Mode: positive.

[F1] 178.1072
132.102	100	C6H14NO2+ loss of CH2O2
118.086	75	C5H12NO2+ loss of C2H4O2
178.107	56	C7H16NO4+ (precursor)
160.096	14	C7H14NO3+ loss of H2O
88.076	11	C4H10NO+ loss of C3H6O3
70.065	4
119.049	3
114.091	3
100.075	3
116.070	3
142.086	3
74.060	3
56.050	3
58.065	2
Call: Ion C7H16NO4+, likely [M+H]+ of C7H15NO4; structure open. Retention time: 1.1 min.
Ranked candidates for C7H15NO4 [M+H]+: CC(NC(C)(C)C(=O)O)C(O)O: 8%; 2-[bis(2-hydroxyethyl)amino]propanoic acid, CC(C(=O)O)N(CCO)CCO (in silico): 3%; something else: 89%

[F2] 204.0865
138.055	100	C7H8NO2+ loss of CH6O3
126.055	62	C6H8NO2+ loss of C2H6O3
84.044	59	C4H6NO+ loss of C4H8O4
144.065	34	C6H10NO3+ loss of C2H4O2
168.065	14	C8H10NO3+ loss of 2 H2O
204.086	11	C8H14NO5+ (precursor)
98.060	10	C5H8NO+ loss of C3H6O4
103.039	8	C4H7O3+ loss of C4H7NO2
96.044	8	C5H6NO+ loss of C3H8O4
186.076	8	C8H12NO4+ loss of H2O
85.028	5	C4H5O2+ loss of C4H9NO3
61.029	5	C2H5O2+ loss of C6H9NO3
127.039	4	C6H7O3+ loss of C2H7NO2
109.028	4
Call: The ion is C8H14NO5+. Class: Organooxygen compounds. Retention time: 1.1 min.

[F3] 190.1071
190.107	100	C8H16NO4+ (precursor)
58.065	24	C3H8N+ loss of C5H8O4
59.073	15
127.095	15
85.084	5
84.081	5	C5H10N+ loss of C3H6O4
126.091	3	C7H12NO+ loss of CH2O2 + H2O
70.065	3	C4H8N+ loss of C4H8O4
144.102	3	C7H14NO2+ loss of CH2O2
121.966	2
130.086	2	C6H12NO2+ loss of C2H4O2
60.081	2	C3H10N+ loss of C5H6O4
172.097	2	C8H14NO3+ loss of H2O
87.044	2	C4H7O2+ loss of C4H9NO2
Call: The ion is C8H16NO4+. Retention time: 1.1 min.

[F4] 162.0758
84.044	100	C4H6NO+ loss of C2H6O3
116.070	49	C5H10NO2+ loss of CH2O2
130.050	19	C5H8NO3+ loss of CH4O
102.055	17	C4H8NO2+ (*CCC(N)C(=O)O)
144.065	13	C6H10NO3+ loss of H2O
162.076	8	C6H12NO4+ (precursor)
56.050	8	C3H6N+ loss of C3H6O4
145.049	7	C6H9O4+ loss of NH3
117.979	5
116.972	4
70.065	4
84.959	2
98.060	2	C5H8NO+ loss of CH2O2 + H2O
Call: Glutamic acid gamma methyl ester, C6H11NO4, [M+H]+, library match (level 2). SMILES COC(=O)CCC(N)C(=O)O. Retention time: 1.1 min.

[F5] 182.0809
136.075	100	C8H10NO+ loss of CH2O2
165.054	42	C9H9O3+ loss of NH3
123.044	36	C7H7O2+ loss of C2H5NO
119.049	19	C8H7O+ loss of CH5NO2
147.044	18	C9H7O2+ loss of H2O + NH3
159.013	16
182.081	8	C9H12NO3+ (precursor)
91.054	5	C7H7+ loss of C2H5NO3
164.070	2
130.981	2
Call: Neutral formula C9H11NO3 ([M+H]+); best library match Tyrosine, SMILES C(=O)(O)C(N)Cc1ccc(O)cc1. Retention time: 1.2 min.

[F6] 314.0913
136.061	100	C5H6N5+ protonated adenine
97.028	48	C5H5O2+
314.090	14	C11H16N5O4S+ (precursor)
164.056	6	C6H6N5O+ loss of C5H10O3S
296.080	5
218.867	4
308.899	4
178.072	4	C7H8N5O+ loss of C4H8O3S
143.016	4	C6H7O2S+ loss of C5H9N5O2
276.873	2
Call: C11H15N5O4S, seen as [M+H]+. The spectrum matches 5'-Deoxy-5'-(methylsulfinyl)adenosine, CS(=O)CC1OC(n2cnc3c(N)ncnc32)C(O)C1O (MSI level 2). Retention time: 1.4 min.

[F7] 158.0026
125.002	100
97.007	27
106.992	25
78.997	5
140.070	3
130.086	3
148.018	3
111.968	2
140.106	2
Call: No annotation. Retention time: 1.5 min.

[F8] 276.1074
138.055	100	C7H8NO2+ loss of C4H10O5
126.055	37	C6H8NO2+ loss of C5H10O5
144.065	25	C6H10NO3+ loss of C5H8O4
168.065	18	C8H10NO3+ loss of C3H8O4
226.893	13
84.044	13	C4H6NO+ loss of C7H12O6
186.076	11	C8H12NO4+ loss of C3H6O3
98.060	8	C5H8NO+ loss of C6H10O6
252.871	8
208.883	6
276.105	5	C11H18NO7+ (precursor)
96.044	5	C5H6NO+ loss of C6H12O6
109.028	3
60.044	3
Call: The ion is C11H18NO7+. Retention time: 1.5 min.

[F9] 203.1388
126.091	100	C7H12NO+ loss of C2H7NO2
84.081	50	C5H10N+ loss of C4H9NO3
203.138	22	C9H19N2O3+ (precursor)
143.118	6	C7H15N2O+ loss of C2H4O2
115.086	6	C5H11N2O+ loss of C4H8O2
186.112	4	C9H16NO3+ loss of NH3
144.102	4	C7H14NO2+ loss of C2H5NO
70.065	4	C4H8N+ loss of C5H11NO3
112.075	2
72.081	2
185.128	2
Call: The ion is C9H19N2O3+. Retention time: 1.5 min.

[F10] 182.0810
136.075	100	C8H10NO+ loss of CH2O2
165.054	41	C9H9O3+ loss of NH3
123.044	36	C7H7O2+ loss of C2H5NO
119.049	19	C8H7O+ loss of CH5NO2
147.044	19	C9H7O2+ loss of H2O + NH3
91.054	5	C7H7+ loss of C2H5NO3
182.081	4	C9H12NO3+ (precursor)
Call: [M+H]+, C9H11NO3, NC(Cc1ccc(O)cc1)C(=O)O, Tyrosine [level 2]. Retention time: 1.6 min.

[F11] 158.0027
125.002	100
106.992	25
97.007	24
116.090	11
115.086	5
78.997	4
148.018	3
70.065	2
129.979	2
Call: No confident match or formula. Retention time: 1.7 min.

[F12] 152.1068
134.096	100	C9H12N+ loss of H2O
152.106	38	C9H14NO+ (precursor)
124.075	31	C7H10NO+ loss of C2H4
107.959	26
106.065	15	C7H8N+ loss of C2H6O
102.948	6
125.963	2
120.958	2
143.974	2
Call: Ion C9H14NO+, likely [M+H]+ of C9H13NO; structure open. Class: Benzene and substituted derivatives. Retention time: 1.9 min.
Ranked candidates for C9H13NO [M+H]+: Cathine, CC(N)C(O)c1ccccc1: 30%; something else: 70%

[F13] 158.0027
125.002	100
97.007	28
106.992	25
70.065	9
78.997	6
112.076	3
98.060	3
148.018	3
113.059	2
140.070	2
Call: Unassigned. Retention time: 1.9 min.

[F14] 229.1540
229.153	100	C11H21N2O3+ (precursor)
183.148	14	C10H19N2O+ loss of CH2O2
99.091	13	C5H11N2+ loss of C6H10O3
101.107	3	C5H13N2+ loss of C6H8O3
85.064	2	C5H9O+ loss of C6H12N2O2
223.900	2
211.143	2	C11H19N2O2+ loss of H2O
70.065	2	C4H8N+ loss of C7H13NO3
90.947	1
161.997	1
72.080	1	C4H10N+ loss of C7H11NO3
155.973	1
183.113	1	C9H15N2O2+ loss of C2H6O
169.133	1	C9H17N2O+ loss of C2H4O2
Call: Ion C11H21N2O3+, likely [M+H]+ of C11H20N2O3; structure open. Class: Carboxylic acids and derivatives. Retention time: 2.0 min.

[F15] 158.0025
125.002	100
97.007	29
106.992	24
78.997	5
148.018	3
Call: Unknown. Retention time: 2.1 min.

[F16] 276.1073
138.055	100	C7H8NO2+ loss of C4H10O5
144.065	25	C6H10NO3+ loss of C5H8O4
126.055	21	C6H8NO2+ loss of C5H10O5
168.065	18	C8H10NO3+ loss of C3H8O4
186.076	12	C8H12NO4+ loss of C3H6O3
226.893	7
98.060	7	C5H8NO+ loss of C6H10O6
84.044	5	C4H6NO+ loss of C7H12O6
252.872	5
96.044	5	C5H6NO+ loss of C6H12O6
208.882	3
276.105	3	C11H18NO7+ (precursor)
109.028	3
127.039	2
Call: The ion is C11H18NO7+. Retention time: 2.2 min.

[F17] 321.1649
138.054	100	C7H8NO2+ loss of C6H17NO5
276.107	38	C11H18NO7+ loss of C2H7N
168.065	37	C8H10NO3+ loss of C5H15NO4
186.075	36	C8H12NO4+ loss of C5H13NO3
144.065	24	C6H10NO3+ loss of C7H15NO4
126.055	17	C6H8NO2+ loss of C7H17NO5
84.044	6	C4H6NO+
72.081	5	C4H10N+
98.060	5	C5H8NO+
96.044	3
127.038	2
Call: The ion is C13H25N2O7+. Retention time: 2.2 min.

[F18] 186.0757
138.055	100	C7H8NO2+ loss of CH4O2
144.065	37	C6H10NO3+ loss of C2H2O
126.055	30	C6H8NO2+ loss of C2H4O2
186.076	13	C8H12NO4+ (precursor)
168.065	12	C8H10NO3+ loss of H2O
98.060	12	C5H8NO+ loss of C3H4O3
96.044	11	C5H6NO+ loss of C3H6O3
109.028	5	C6H5O2+ loss of C2H7NO2
84.044	5	C4H6NO+ loss of C4H6O3
127.039	4
81.033	3
140.070	3
131.974	2
168.101	2
Call: The ion is C8H12NO4+. Retention time: 2.2 min.

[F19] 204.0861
138.055	100	C7H8NO2+ loss of CH6O3
126.055	47	C6H8NO2+ loss of C2H6O3
144.065	31	C6H10NO3+ loss of C2H4O2
84.044	22	C4H6NO+ loss of C4H8O4
168.065	13	C8H10NO3+ loss of 2 H2O
158.117	12
98.060	10	C5H8NO+ loss of C3H6O4
96.044	7	C5H6NO+ loss of C3H8O4
186.076	6	C8H12NO4+ loss of H2O
144.102	4
109.028	3
61.028	3
127.039	3
204.085	2	C8H14NO5+ (precursor)
Call: The ion is C8H14NO5+. Retention time: 2.2 min.

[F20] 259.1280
130.086	100	C6H12NO2+ loss of C5H7NO3
70.065	32	C4H8N+ loss of C7H11NO5
84.044	26	C4H6NO+ loss of C7H13NO4
126.054	22	C6H8NO2+ loss of C5H11NO3
242.101	19	C11H16NO5+ loss of NH3
138.054	15	C7H8NO2+ loss of C4H11NO3
242.032	7
259.128	7	C11H19N2O5+ (precursor)
225.885	6
200.022	4
204.086	4	C8H14NO5+ loss of C3H5N
130.049	4
144.065	3
207.875	3
Call: Ion C11H19N2O5+, likely [M+H]+ of C11H18N2O5; structure open. Class: Carboxylic acids and derivatives. Retention time: 2.3 min.
Ranked candidates for C11H18N2O5 [M+H]+: COC(=O)C1CCCN1C(=O)CCC(N)C(=O)O (in silico): 14%; something else: 86%

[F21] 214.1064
168.101	100	C9H14NO2+ loss of CH2O2
214.106	82	C10H16NO4+ (precursor)
122.096	55	C8H12N+ loss of C2H4O4
150.090	21	C9H12NO+ loss of CH2O2 + H2O
80.049	21	C5H6N+ loss of C5H10O4
126.054	17	C6H8NO2+ loss of C4H8O2
74.023	16	C2H4NO2+ loss of C8H12O2
95.085	14	C7H11+ loss of C3H5NO4
154.085	13	C8H12NO2+ (*C1C(C(=C)C)CNC1C(=O)O)
196.096	13	C10H14NO3+ loss of H2O
123.080	9	C8H11O+ loss of C2H5NO3
88.039	6	C3H6NO2+ loss of C7H10O2
112.039	5	C5H6NO2+ loss of C5H10O2
81.069	4	C6H9+ loss of C4H7NO4
Call: [M+H]+ of kainic acid (C10H15NO4); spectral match. C=C(C)C1CNC(C(=O)O)C1CC(=O)O. Retention time: 2.3 min.

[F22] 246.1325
200.127	100	C10H18NO3+ loss of CH2O2
174.075	88	C7H12NO4+ loss of C4H8O
128.070	77	C6H10NO2+ loss of C5H10O3
142.086	74	C7H12NO2+ loss of C4H8O3
188.091	69	C8H14NO4+ loss of C3H6O
154.122	22	C9H16NO+ loss of C2H4O4
138.054	16
225.885	16
82.065	15	C5H8N+ loss of C6H12O5
132.028	15	C4H6NO4+ loss of C7H14O
98.096	14	C6H12N+ loss of C5H8O5
160.096	13	C7H14NO3+ loss of C4H6O2
146.081	13	C6H12NO3+ loss of C5H8O2
96.080	12	C6H10N+ loss of C5H10O5
Call: Ion C11H20NO5+, likely [M+H]+ of C11H19NO5; structure open. Class: Carboxylic acids and derivatives. Retention time: 2.4 min.

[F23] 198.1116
198.111	100	C10H16NO3+ (precursor)
180.101	50	C10H14NO2+ loss of H2O
96.080	36	C6H10N+ loss of C4H6O3
110.096	16	C7H12N+ loss of C3H4O3
140.070	14	C7H10NO2+ loss of C3H6O
138.091	8	C8H12NO+ loss of C2H4O2
180.065	6
152.106	6	C9H14NO+ loss of CH2O2
152.069	5	C8H10NO2+ loss of C2H6O
174.984	4
162.090	4
139.049	4
60.081	4	C3H10N+ loss of C7H6O3
70.065	3	C4H8N+ loss of C6H8O3
Call: Ion C10H16NO3+, likely [M+H]+ of C10H15NO3; structure open. Retention time: 2.4 min.

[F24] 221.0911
175.086	100	C10H11N2O+ loss of CH2O2
158.059	29	C10H8NO+ loss of CH5NO2
221.091	27	C11H13N2O3+ (precursor)
130.064	15	C9H8N+ loss of C2H5NO3
157.075	8	C10H9N2+ loss of CH2O2 + H2O
132.044	7	C8H6NO+ loss of C3H7NO2
204.065	4	C11H10NO3+ loss of NH3
Call: Ion C11H13N2O3+, likely [M+H]+ of C11H12N2O3; structure open. Retention time: 2.4 min.
Ranked candidates for C11H12N2O3 [M+H]+: Oxindolylalanine, NC(CC1C(=O)Nc2ccccc21)C(=O)O: 38%; O=C(O)C1CC2c3ccccc3NOC2N1: 4%; 2-(3-amino-2-oxo-3,4-dihydro-1H-quinolin-4-yl)acetic acid, NC1C(=O)Nc2ccccc2C1CC(=O)O: 4%; O=C(O)C1CC2(O)c3ccccc3NC2N1: 3%; something else: 51%

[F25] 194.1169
194.117	100	C11H16NO2+ (precursor)
135.043	26	C8H7O2+ loss of C3H9N
58.065	10	C3H8N+ loss of C8H8O2
176.106	4	C11H14NO+ loss of H2O
170.973	2
166.085	2	C9H12NO2+ loss of C2H4
148.111	2	C10H14N+ loss of CH2O2
162.090	1	C10H12NO+ loss of CH4O
176.070	1
131.974	1
141.970	1
113.963	1
148.075	1	C9H10NO+ loss of C2H6O
107.048	1	C7H7O+ loss of C4H9NO
Call: Ion C11H16NO2+, likely [M]+ of C11H16NO2; structure open. Retention time: 2.5 min.
Ranked candidates for C11H16NO2 [M]+: (4-carboxyphenyl)methyl-trimethylazanium, C[N+](C)(C)Cc1ccc(C(=O)O)cc1: 50%; (3-carboxyphenyl)methyl-trimethylazanium, C[N+](C)(C)Cc1cccc(C(=O)O)c1: 6%; something else: 44%

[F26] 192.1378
192.137	100	C12H18NO+ (precursor)
133.064	69	C9H9O+ loss of C3H9N
58.065	19	C3H8N+ loss of C9H10O
105.069	13	C8H9+ loss of C4H9NO
174.090	2
Call: The ion is C12H18NO+. Retention time: 2.5 min.
Ranked candidates for C12H18NO [M]+: (4-acetylphenyl)methyl-trimethylazanium, CC(=O)c1ccc(C[N+](C)(C)C)cc1: 30%; something else: 70%

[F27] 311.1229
165.054	100	C9H9O3+ (*C(Cc1ccc(O)cc1)C(=O)O)
136.075	91	C8H10NO+ tyrosine immonium
182.081	78	C9H12NO3+ (*NC(Cc1ccc(O)cc1)C(=O)O)
84.044	35	C4H6NO+
123.044	20	C7H7O2+ loss of C7H12N2O4
130.049	16	C5H8NO3+ (*C(=O)CCC(N)C(=O)O)
202.086	14	C12H12NO2+ loss of C2H7NO4
147.044	13	C9H7O2+ loss of C5H12N2O4
248.091	12	C13H14NO4+ loss of CH5NO2
294.096	11	C14H16NO6+ loss of NH3
311.123	11	C14H19N2O6+ (precursor)
119.049	10	C8H7O+ loss of C6H12N2O5
Call: Glutamyltyrosine, C14H18N2O6, [M+H]+, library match (level 2). SMILES C(CC(N)C(=O)O)C(=O)NC(Cc1ccc(O)cc1)C(=O)O. Retention time: 2.5 min.

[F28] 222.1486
222.148	100	C13H20NO2+ (precursor)
204.138	31	C13H18NO+ loss of H2O
204.101	7
204.115	4	C13H16O2+•
160.111	4	C11H14N+ loss of C2H6O2
176.106	4	C11H14NO+ loss of C2H6O
198.977	3
124.075	3	C7H10NO+ loss of C6H10O
175.962	3
153.980	3
125.096	3	C8H13O+ loss of C5H7NO
162.091	3	C10H12NO+ loss of C3H8O
163.075	3	C10H11O2+ loss of C3H9N
164.106	2	C10H14NO+ loss of C3H6O
Call: The ion is C13H20NO2+. Retention time: 2.8 min.

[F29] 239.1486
89.059	100	C4H9O2+ loss of C6H14O4
133.086	31	C6H13O3+ loss of C4H10O3
107.070	4
140.031	3
177.111	3
151.096	2
153.040	2
87.044	2
Call: The ion is C10H23O6+. May be an in-source fragment. Retention time: 2.8 min.

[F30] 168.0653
69.070	100	C5H9+ loss of C3HNO3
140.070	90	C7H10NO2+ loss of CO
112.075	23	C6H10NO+ loss of C2O2
168.065	21	C8H10NO3+ (precursor)
70.065	13	C4H8N+ loss of C4H2O3
95.049	7	C6H7O+ loss of C2H3NO2
97.064	7	C6H9O+ loss of C2HNO2
123.044	4
141.054	3
Call: The ion is C8H10NO3+. Retention time: 2.9 min.

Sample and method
Source given for the study: environmental samples
This injection: extract: PPL solid-phase extraction; material: algae extract; method: laboratory 16
Title: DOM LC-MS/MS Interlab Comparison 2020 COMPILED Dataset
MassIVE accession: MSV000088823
